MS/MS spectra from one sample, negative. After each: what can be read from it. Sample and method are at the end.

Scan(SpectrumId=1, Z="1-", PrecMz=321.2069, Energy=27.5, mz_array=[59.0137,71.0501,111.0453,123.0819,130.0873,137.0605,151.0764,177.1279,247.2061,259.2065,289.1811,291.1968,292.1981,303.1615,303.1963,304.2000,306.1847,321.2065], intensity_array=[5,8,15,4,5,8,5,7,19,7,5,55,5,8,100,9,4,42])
Likely formula C19H30O4 ([M-H]-, ion C19H29O4-). (p = 0.99).
Ranked candidates for C19H30O4 [M-H]-: 19-nor-4,16,18-trihydroxy-8(14)-pimaren-15-one, CC1(C(=O)CO)C=C2CCC3C(O)(CO)CCCC3(C)C2CC1 (0.09); CC1OC(=O)C(=CCCCCCCCCCC=CC2CO2)C1O (in silico) (0.06); CC1(C(=O)CO)CCC2(C)C(CCC3(C)C2CC(O)C32CO2)C1 (in silico) (0.03); not listed (0.82)
Assigned peaks: 59.0137 C2H3O2-; 71.0501 C4H7O-; 111.0453 C6H7O2-; 137.0605 C8H9O2-; 151.0764 C9H11O2-; 177.1279 C12H17O-; 259.2065 C18H27O- loss of CH2O3; 289.1811 C18H25O3- loss of CH4O; 291.1968 C18H27O3- loss of CH2O; 303.1963 C19H27O3- loss of H2O; 321.2065 precursor

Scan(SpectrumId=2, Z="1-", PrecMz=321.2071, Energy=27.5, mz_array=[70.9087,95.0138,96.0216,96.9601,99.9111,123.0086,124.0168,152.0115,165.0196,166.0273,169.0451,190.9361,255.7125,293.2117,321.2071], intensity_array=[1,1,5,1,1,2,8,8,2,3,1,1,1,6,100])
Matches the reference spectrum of Rapanone. Formula C19H30O4, ion [M-H]-, structure CCCCCCCCCCCCCC1=C(O)C(=O)C=C(O)C1=O. Chain, branch and double-bond positions are not determined. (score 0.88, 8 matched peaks).
Assigned peaks: 95.0138 C5H3O2-; 96.0216 C5H4O2-•; 124.0168 C6H4O3-•; 152.0115 C7H4O4-•; 165.0196 C8H5O4-; 166.0273 C8H6O4-•; 293.2117 C18H29O3- loss of CO; 321.2071 precursor

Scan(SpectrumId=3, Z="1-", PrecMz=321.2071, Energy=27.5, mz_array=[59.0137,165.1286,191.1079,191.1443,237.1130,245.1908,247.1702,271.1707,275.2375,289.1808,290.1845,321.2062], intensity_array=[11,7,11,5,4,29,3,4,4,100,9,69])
Likely formula C19H30O4 ([M-H]-, ion C19H29O4-). (p = 0.98).
Assigned peaks: 59.0137 C2H3O2-; 165.1286 C11H17O-; 191.1079 C12H15O2-; 191.1443 C13H19O-; 237.1130 C13H17O4- loss of C6H12; 245.1908 C17H25O- loss of C2H4O3; 289.1808 C18H25O3- loss of CH4O; 321.2062 precursor

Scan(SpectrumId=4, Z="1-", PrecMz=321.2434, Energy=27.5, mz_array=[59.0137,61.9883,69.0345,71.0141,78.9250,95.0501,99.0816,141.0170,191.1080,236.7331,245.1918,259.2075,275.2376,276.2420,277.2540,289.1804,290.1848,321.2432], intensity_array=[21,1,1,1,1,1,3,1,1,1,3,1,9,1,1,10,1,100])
Composition C20H33O3-; not identified further. (p = 0.99).
Assigned peaks: 59.0137 C2H3O2-; 69.0345 C4H5O-; 71.0141 C3H3O2-; 95.0501 C6H7O-; 99.0816 C6H11O-; 191.1080 C12H15O2-; 245.1918 C17H25O- loss of C3H8O2; 259.2075 C18H27O- loss of C2H6O2; 275.2376 C19H31O- loss of CH2O2; 277.2540 C19H33O- loss of CO2; 321.2432 precursor

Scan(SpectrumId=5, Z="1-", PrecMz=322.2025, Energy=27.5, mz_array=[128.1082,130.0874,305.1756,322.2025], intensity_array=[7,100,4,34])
Likely formula C18H29NO4 ([M-H]-, ion C18H28NO4-). (p = 0.97).
Ranked candidates for C18H29NO4 [M-H]-: JA-L-Ile, CCC=CCC1C(=O)CCC1CC(=O)NC(C(=O)O)C(C)CC (0.30); CCC=CCC1C(=O)CCC1CC(=O)NC(CC(C)C)C(=O)O (0.13); not listed (0.57)
Assigned peaks: 128.1082 C7H14NO-; 130.0874 C6H12NO2-; 305.1756 C18H25O4- loss of NH3; 322.2025 precursor

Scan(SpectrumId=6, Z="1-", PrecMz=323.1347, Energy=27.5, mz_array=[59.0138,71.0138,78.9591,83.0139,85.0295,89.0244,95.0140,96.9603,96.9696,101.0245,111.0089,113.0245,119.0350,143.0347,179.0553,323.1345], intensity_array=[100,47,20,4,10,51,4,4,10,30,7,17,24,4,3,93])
Likely formula C13H24O9 ([M-H]-, ion C13H23O9-). (p = 0.96).
Assigned peaks: 59.0138 C2H3O2-; 71.0138 C3H3O2-; 85.0295 C4H5O2-; 89.0244 C3H5O3-; 95.0140 C5H3O2-; 101.0245 C4H5O3-; 111.0089 C5H3O3-; 113.0245 C5H5O3-; 119.0350 C4H7O4-; 323.1345 precursor

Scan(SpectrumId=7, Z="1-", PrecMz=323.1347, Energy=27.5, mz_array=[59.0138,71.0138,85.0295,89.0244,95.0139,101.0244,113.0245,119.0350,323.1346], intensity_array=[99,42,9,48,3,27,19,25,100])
Likely formula C13H24O9 ([M-H]-, ion C13H23O9-). (p = 0.97).
Assigned peaks: 59.0138 C2H3O2-; 71.0138 C3H3O2-; 85.0295 C4H5O2-; 89.0244 C3H5O3-; 101.0244 C4H5O3-; 113.0245 C5H5O3-; 119.0350 C4H7O4-; 323.1346 precursor

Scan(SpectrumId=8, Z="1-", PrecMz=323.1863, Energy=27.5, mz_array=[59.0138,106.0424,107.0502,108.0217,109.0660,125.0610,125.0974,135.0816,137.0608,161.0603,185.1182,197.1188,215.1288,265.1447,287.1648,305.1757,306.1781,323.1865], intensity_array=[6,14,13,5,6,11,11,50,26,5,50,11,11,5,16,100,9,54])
Level 3: related to the [M-H]- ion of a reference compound, CC=C1C(=O)C=CC1CCC(=O)CCCCCCCC(=O)O, with +H2O (+18.0106 Da). (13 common, 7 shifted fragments) Ion formula C18H27O5-. The scaffold is a hypothesis.
Assigned peaks: 106.0424 C7H6O-•; 107.0502 C7H7O-; 109.0660 C7H9O-; 125.0610 C7H9O2-; 125.0974 C8H13O-; 135.0816 C9H11O-; 137.0608 C8H9O2-; 161.0603 C10H9O2-; 185.1182 C10H17O3-; 197.1188 C11H17O3-; 215.1288 C11H19O4-; 287.1648 C18H23O3- loss of 2 H2O; 305.1757 C18H25O4- loss of H2O; 323.1865 precursor

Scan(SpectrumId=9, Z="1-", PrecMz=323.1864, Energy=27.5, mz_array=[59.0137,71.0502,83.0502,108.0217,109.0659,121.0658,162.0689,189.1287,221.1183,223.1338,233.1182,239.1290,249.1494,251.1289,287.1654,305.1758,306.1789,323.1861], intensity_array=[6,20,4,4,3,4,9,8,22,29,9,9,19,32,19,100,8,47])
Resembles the [M-H]- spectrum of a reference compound (CCC(=O)C=CC1=C(CCCCCCCC(=O)O)C(=O)CC1, m/z 305.1758); the precursor differs by +H2O. (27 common, 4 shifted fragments) Ion formula C18H27O5-. The formula is firmer than the structure.
Assigned peaks: 59.0137 C2H3O2-; 71.0502 C4H7O-; 83.0502 C5H7O-; 109.0659 C7H9O-; 121.0658 C8H9O-; 189.1287 C13H17O-; 221.1183 C13H17O3-; 223.1338 C13H19O3-; 233.1182 C14H17O3- loss of C4H10O2; 239.1290 C13H19O4- loss of C5H8O; 249.1494 C15H21O3- loss of C3H6O2; 251.1289 C14H19O4- loss of C4H8O; 287.1654 C18H23O3- loss of 2 H2O; 305.1758 C18H25O4- loss of H2O; 323.1861 precursor

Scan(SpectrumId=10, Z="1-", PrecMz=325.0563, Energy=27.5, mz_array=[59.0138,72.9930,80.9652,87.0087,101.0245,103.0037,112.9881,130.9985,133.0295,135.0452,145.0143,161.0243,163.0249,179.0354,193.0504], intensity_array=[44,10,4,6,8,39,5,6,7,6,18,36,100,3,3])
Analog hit: 4-[(E)-3-(3,4-dihydroxyphenyl)prop-2-enoyl]oxy-2,3-dihydroxy-2-methylbutanoic acid | CC(O)(C(=O)O)C(O)COC(=O)C=Cc1ccc(O)c(O)c1 | [M-H]- | delta +13.9793 | +O -H2. 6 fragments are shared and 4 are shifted. Formula C14H14O9, [M-H]-. The link is tentative. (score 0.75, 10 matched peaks).
Assigned peaks: 59.0138 C2H3O2-; 72.9930 C2HO3-; 87.0087 C3H3O3-; 103.0037 C3H3O4-; 133.0295 C8H5O2-; 135.0452 C8H7O2-; 145.0143 C5H5O5-; 161.0243 C9H5O3-; 163.0249 C5H7O6-; 179.0354 C9H7O4-

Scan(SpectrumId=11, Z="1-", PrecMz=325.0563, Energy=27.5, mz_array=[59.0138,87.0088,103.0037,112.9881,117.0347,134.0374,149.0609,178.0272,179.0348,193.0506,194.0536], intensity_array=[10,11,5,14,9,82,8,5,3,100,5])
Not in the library, but it fragments like feruloyl malate (COc1cc(C=CC(=O)OC(CC(=O)O)C(=O)O)ccc1O) offset by +15.9949 = +O. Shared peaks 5, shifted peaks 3. Ion C14H13O9-, neutral C14H14O9. Suggests an extra oxygen (hydroxylated or oxidized form). Treat the relationship as a lead only. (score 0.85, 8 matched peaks).
Assigned peaks: 87.0088 C3H3O3-; 117.0347 C8H5O-; 134.0374 C8H6O2-•; 149.0609 C9H9O2-; 193.0506 C10H9O4-

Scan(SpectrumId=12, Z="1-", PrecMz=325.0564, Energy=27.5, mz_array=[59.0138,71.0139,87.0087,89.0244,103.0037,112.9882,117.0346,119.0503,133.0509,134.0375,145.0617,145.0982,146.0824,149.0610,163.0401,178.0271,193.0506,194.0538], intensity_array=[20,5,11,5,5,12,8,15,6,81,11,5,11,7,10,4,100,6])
Likely formula C14H14O9 ([M-H]-, ion C14H13O9-). Class: Cinnamic acids and derivatives. (p = 0.98).
Ranked candidates for C14H14O9 [M-H]-: Fertaric acid, COc1cc(C=CC(=O)OC(C(=O)O)C(O)C(=O)O)ccc1O (0.49); COc1cc(C=CC(=O)OC(=O)C(O)C(O)C(=O)O)ccc1O (0.05); not listed (0.46)
Assigned peaks: 59.0138 C2H3O2-; 71.0139 C3H3O2-; 87.0087 C3H3O3-; 89.0244 C3H5O3-; 103.0037 C3H3O4-; 112.9882 C4HO4-; 117.0346 C8H5O-; 119.0503 C8H7O-; 134.0375 C8H6O2-•; 149.0610 C9H9O2-; 163.0401 C9H7O3-; 193.0506 C10H9O4-

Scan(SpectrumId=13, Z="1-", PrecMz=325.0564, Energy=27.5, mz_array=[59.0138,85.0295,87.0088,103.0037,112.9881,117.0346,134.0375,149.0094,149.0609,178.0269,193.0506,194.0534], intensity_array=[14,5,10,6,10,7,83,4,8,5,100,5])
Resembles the [M-H]- spectrum of feruloyl malate (COc1cc(C=CC(=O)OC(CC(=O)O)C(=O)O)ccc1O, m/z 309.0616); the precursor differs by +O. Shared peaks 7, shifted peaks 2. So [M-H]- of C14H14O9. Probably an extra oxygen (hydroxylated or oxidized form); the site is not known. Treat the relationship as a lead only. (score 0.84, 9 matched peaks).
Assigned peaks: 87.0088 C3H3O3-; 117.0346 C8H5O-; 134.0375 C8H6O2-•; 149.0094 C4H5O6-; 149.0609 C9H9O2-; 193.0506 C10H9O4-

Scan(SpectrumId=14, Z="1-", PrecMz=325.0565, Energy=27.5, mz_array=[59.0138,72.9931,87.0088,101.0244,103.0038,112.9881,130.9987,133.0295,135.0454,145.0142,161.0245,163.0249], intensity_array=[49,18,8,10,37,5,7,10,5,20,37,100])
Composition C14H13O9-; not identified further. Class: Cinnamic acids and derivatives. (p = 1.00).
Assigned peaks: 59.0138 C2H3O2-; 72.9931 C2HO3-; 87.0088 C3H3O3-; 101.0244 C4H5O3-; 103.0038 C3H3O4-; 112.9881 C4HO4-; 130.9987 C4H3O5-; 133.0295 C8H5O2-; 135.0454 C8H7O2-; 145.0142 C5H5O5-; 161.0245 C9H5O3-; 163.0249 C5H7O6-

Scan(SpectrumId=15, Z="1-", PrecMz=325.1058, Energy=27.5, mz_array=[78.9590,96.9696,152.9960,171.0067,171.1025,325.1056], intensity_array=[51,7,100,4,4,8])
Composition C12H22O8P-; not identified further. (p = 1.00).
Assigned peaks: 78.9590 O3P-; 96.9696 H2O4P-; 152.9960 C3H6O5P-; 171.1025 C9H15O3-; 325.1056 precursor

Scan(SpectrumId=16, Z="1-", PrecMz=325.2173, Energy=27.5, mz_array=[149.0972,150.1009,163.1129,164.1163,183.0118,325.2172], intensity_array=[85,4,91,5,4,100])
Likely formula C22H30O2 ([M-H]-, ion C22H29O2-). (p = 1.00).
Ranked candidates for C22H30O2 [M-H]-: Cc1cc(Cc2cc(C)cc(C(C)(C)C)c2O)c(O)c(C(C)C)c1 (0.19); Cc1cc(Cc2cccc(C(C)(C)C)c2O)c(O)c(C(C)(C)C)c1 (0.05); Cc1cc(Cc2cc(C(C)(C)C)ccc2O)c(O)c(C(C)(C)C)c1 (0.04); Cc1cc(O)c(C(C)C)cc1Cc1cc(C(C)(C)C)c(O)cc1C (0.03); Cc1cc(C(C)(C)C)cc(Cc2cc(C(C)(C)C)ccc2O)c1O (in silico) (0.03); not listed (0.66)
Assigned peaks: 149.0972 C10H13O-; 163.1129 C11H15O-; 325.2172 precursor

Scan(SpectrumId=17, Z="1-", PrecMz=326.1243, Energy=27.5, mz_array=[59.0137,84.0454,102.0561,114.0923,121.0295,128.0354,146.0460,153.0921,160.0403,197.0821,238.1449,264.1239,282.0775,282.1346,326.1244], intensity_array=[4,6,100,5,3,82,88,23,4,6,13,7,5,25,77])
Likely formula C15H21NO7 ([M-H]-, ion C15H20NO7-). (p = 0.99).
Assigned peaks: 84.0454 C4H6NO-; 102.0561 C4H8NO2-; 114.0923 C6H12NO-; 128.0354 C5H6NO3-; 146.0460 C5H8NO4-; 153.0921 C9H13O2-; 197.0821 C10H13O4-; 238.1449 C13H20NO3- loss of C2O4; 264.1239 C14H18NO4- loss of CH2O3; 282.1346 C14H20NO5- loss of CO2; 326.1244 precursor

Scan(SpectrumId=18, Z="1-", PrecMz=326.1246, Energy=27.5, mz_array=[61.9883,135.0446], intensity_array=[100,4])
Ion formula probably C15H20NO7-. (p = 0.87).

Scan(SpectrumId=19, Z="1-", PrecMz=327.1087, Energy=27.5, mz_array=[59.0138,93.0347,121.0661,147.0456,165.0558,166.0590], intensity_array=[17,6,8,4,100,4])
Likely formula C15H20O8 ([M-H]-, ion C15H19O8-). (p = 0.99).
Assigned peaks: 59.0138 C2H3O2-; 93.0347 C6H5O-; 121.0661 C8H9O-; 165.0558 C9H9O3-

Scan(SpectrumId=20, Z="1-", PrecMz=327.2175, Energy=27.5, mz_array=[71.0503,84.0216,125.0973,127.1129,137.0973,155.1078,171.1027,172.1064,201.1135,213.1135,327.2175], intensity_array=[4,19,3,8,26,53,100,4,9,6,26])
Composition C18H31O5-; not identified further. (p = 1.00).
Assigned peaks: 127.1129 C8H15O-; 137.0973 C9H13O-; 155.1078 C9H15O2-; 171.1027 C9H15O3-; 201.1135 C10H17O4-; 213.1135 C11H17O4-; 327.2175 precursor

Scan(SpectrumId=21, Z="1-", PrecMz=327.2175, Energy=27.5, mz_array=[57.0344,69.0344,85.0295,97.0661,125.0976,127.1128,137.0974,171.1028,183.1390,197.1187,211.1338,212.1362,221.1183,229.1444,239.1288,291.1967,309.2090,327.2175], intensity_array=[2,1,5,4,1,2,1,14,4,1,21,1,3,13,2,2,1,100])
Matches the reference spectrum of FA 18:2;O3: C18H32O5, ion [M-H]-. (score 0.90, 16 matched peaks).
Assigned peaks: 85.0295 C4H5O2-; 97.0661 C6H9O-; 125.0976 C8H13O-; 127.1128 C8H15O-; 137.0974 C9H13O-; 171.1028 C9H15O3-; 183.1390 C11H19O2-; 211.1338 C12H19O3-; 229.1444 C12H21O4- loss of C6H10O; 239.1288 C13H19O4- loss of C5H12O; 291.1967 C18H27O3- loss of 2 H2O; 327.2175 precursor

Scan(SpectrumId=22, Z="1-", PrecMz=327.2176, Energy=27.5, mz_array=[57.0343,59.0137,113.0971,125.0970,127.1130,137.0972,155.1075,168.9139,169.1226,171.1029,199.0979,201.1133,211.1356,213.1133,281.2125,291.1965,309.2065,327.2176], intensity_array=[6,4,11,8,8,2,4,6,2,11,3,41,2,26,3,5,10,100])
Composition C18H31O5-; not identified further. Class: Fatty Acyls. (p = 1.00).
Assigned peaks: 57.0343 C3H5O-; 59.0137 C2H3O2-; 113.0971 C7H13O-; 125.0970 C8H13O-; 127.1130 C8H15O-; 137.0972 C9H13O-; 155.1075 C9H15O2-; 171.1029 C9H15O3-; 199.0979 C10H15O4-; 201.1133 C10H17O4-; 213.1133 C11H17O4-; 281.2125 C17H29O3- loss of CH2O2; 291.1965 C18H27O3- loss of 2 H2O; 327.2176 precursor

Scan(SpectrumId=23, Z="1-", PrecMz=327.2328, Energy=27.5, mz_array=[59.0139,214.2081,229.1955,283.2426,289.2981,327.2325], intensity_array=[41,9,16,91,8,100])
[M-H]- of FA 22:6, C22H32O2. (p = 0.95).
Assigned peaks: 59.0139 C2H3O2-; 283.2426 C21H31- loss of CO2; 327.2325 precursor

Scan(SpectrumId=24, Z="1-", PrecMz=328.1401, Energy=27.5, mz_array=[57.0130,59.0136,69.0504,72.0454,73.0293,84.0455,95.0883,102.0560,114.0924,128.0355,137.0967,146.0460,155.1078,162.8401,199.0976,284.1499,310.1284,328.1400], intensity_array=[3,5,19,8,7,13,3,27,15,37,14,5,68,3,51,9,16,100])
Likely formula C15H23NO7 ([M-H]-, ion C15H22NO7-). (p = 0.99).
Ranked candidates for C15H23NO7 [M-H]-: CC(CC=CCC(C)C(=O)NC(CCC(=O)O)C(=O)O)C(=O)O (in silico) (0.08); not listed (0.92)
Assigned peaks: 59.0136 C2H3O2-; 72.0454 C3H6NO-; 73.0293 C3H5O2-; 84.0455 C4H6NO-; 102.0560 C4H8NO2-; 114.0924 C6H12NO-; 128.0355 C5H6NO3-; 137.0967 C9H13O-; 146.0460 C5H8NO4-; 155.1078 C9H15O2-; 199.0976 C10H15O4-; 284.1499 C14H22NO5- loss of CO2; 328.1400 precursor

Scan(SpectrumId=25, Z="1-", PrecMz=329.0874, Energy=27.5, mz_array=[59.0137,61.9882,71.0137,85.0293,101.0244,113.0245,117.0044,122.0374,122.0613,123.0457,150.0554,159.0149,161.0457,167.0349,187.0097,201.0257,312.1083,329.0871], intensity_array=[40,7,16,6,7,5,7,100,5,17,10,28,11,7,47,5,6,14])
Likely formula C14H18O9 ([M-H]-, ion C14H17O9-). (p = 0.90).
Assigned peaks: 59.0137 C2H3O2-; 71.0137 C3H3O2-; 85.0293 C4H5O2-; 101.0244 C4H5O3-; 113.0245 C5H5O3-; 122.0374 C7H6O2-•; 123.0457 C7H7O2-; 159.0149 C2H7O8-; 161.0457 C6H9O5-; 167.0349 C8H7O4-; 187.0097 C3H7O9-; 201.0257 C4H9O9-; 329.0871 precursor

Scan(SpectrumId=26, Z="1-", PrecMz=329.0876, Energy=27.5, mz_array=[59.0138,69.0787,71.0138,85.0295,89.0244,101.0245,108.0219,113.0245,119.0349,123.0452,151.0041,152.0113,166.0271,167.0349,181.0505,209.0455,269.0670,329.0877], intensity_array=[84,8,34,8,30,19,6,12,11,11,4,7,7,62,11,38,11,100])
Composition C14H17O9-; not identified further. (p = 1.00).
Assigned peaks: 59.0138 C2H3O2-; 71.0138 C3H3O2-; 85.0295 C4H5O2-; 89.0244 C3H5O3-; 101.0245 C4H5O3-; 113.0245 C5H5O3-; 119.0349 C4H7O4-; 123.0452 C7H7O2-; 167.0349 C8H7O4-; 181.0505 C9H9O4-; 209.0455 C10H9O5-; 269.0670 C12H13O7- loss of C2H4O2; 329.0877 precursor

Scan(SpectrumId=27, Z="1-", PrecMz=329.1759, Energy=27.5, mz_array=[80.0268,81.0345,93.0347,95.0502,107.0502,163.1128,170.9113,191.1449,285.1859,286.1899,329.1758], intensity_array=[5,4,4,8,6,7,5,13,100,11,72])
Likely formula C20H26O4 ([M-H]-, ion C20H25O4-). (p = 0.95).
Ranked candidates for C20H26O4 [M-H]-: Carnosol, CC(C)c1cc2c(c(O)c1O)C13CCCC(C)(C)C1CC2OC3=O (0.33); C=C1CCC2C(C)(C(=O)O)CCCC2(C)C1C=C1OC(=O)C=C1C (0.09); 15-Deoxypulic acid, C=C1CCC(C)C(C)(CCC2=CCOC2=O)CC=CC=C1C(=O)O (0.06); not listed (0.52)
Assigned peaks: 95.0502 C6H7O-; 107.0502 C7H7O-; 163.1128 C11H15O-; 191.1449 C13H19O-; 285.1859 C19H25O2- loss of CO2; 329.1758 precursor

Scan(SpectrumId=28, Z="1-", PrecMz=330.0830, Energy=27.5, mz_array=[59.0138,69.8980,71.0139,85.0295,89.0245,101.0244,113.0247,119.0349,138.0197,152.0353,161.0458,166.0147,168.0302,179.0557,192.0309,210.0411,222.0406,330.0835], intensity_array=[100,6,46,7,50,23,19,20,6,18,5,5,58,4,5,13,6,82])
Likely formula C13H17NO9 ([M-H]-, ion C13H16NO9-). (p = 0.99).
Ranked candidates for C13H17NO9 [M-H]-: O=[N+]([O-])c1ccc(O)c(COC2OC(CO)C(O)C(O)C2O)c1 (in silico) (0.15); not listed (0.85)
Assigned peaks: 59.0138 C2H3O2-; 71.0139 C3H3O2-; 85.0295 C4H5O2-; 89.0245 C3H5O3-; 101.0244 C4H5O3-; 113.0247 C5H5O3-; 119.0349 C4H7O4-; 138.0197 C6H4NO3-; 152.0353 C7H6NO3-; 161.0458 C6H9O5-; 166.0147 C7H4NO4-; 168.0302 C7H6NO4-; 179.0557 C6H11O6-; 192.0309 C9H6NO4-; 210.0411 C9H8NO5-; 222.0406 C10H8NO5-; 330.0835 precursor

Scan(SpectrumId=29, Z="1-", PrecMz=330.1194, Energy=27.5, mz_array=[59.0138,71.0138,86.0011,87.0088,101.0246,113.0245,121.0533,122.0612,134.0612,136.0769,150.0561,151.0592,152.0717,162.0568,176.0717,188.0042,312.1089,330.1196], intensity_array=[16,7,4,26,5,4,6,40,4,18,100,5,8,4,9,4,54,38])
Likely formula C14H21NO8 ([M-H]-, ion C14H20NO8-). Class: Pyridines and derivatives. (p = 0.98).
Ranked candidates for C14H21NO8 [M-H]-: Pyridoxine + O-Hex, Cc1ncc(COC2OC(CO)C(O)C(O)C2O)c(CO)c1O (0.26); Cc1ncc(COC2(CO)OC(CO)C(O)C2O)c(CO)c1O (0.12); Cc1ncc(COCC2OC(O)C(O)C(O)C2O)c(CO)c1O (0.07); not listed (0.55)
Assigned peaks: 59.0138 C2H3O2-; 71.0138 C3H3O2-; 87.0088 C3H3O3-; 101.0246 C4H5O3-; 122.0612 C7H8NO-; 134.0612 C8H8NO-; 136.0769 C8H10NO-; 150.0561 C8H8NO2-; 152.0717 C8H10NO2-; 176.0717 C10H10NO2-; 312.1089 C14H18NO7- loss of H2O; 330.1196 precursor

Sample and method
Source given for the study: Sagittaria trifolia
Mass spectrometer: Q Exactive
Study: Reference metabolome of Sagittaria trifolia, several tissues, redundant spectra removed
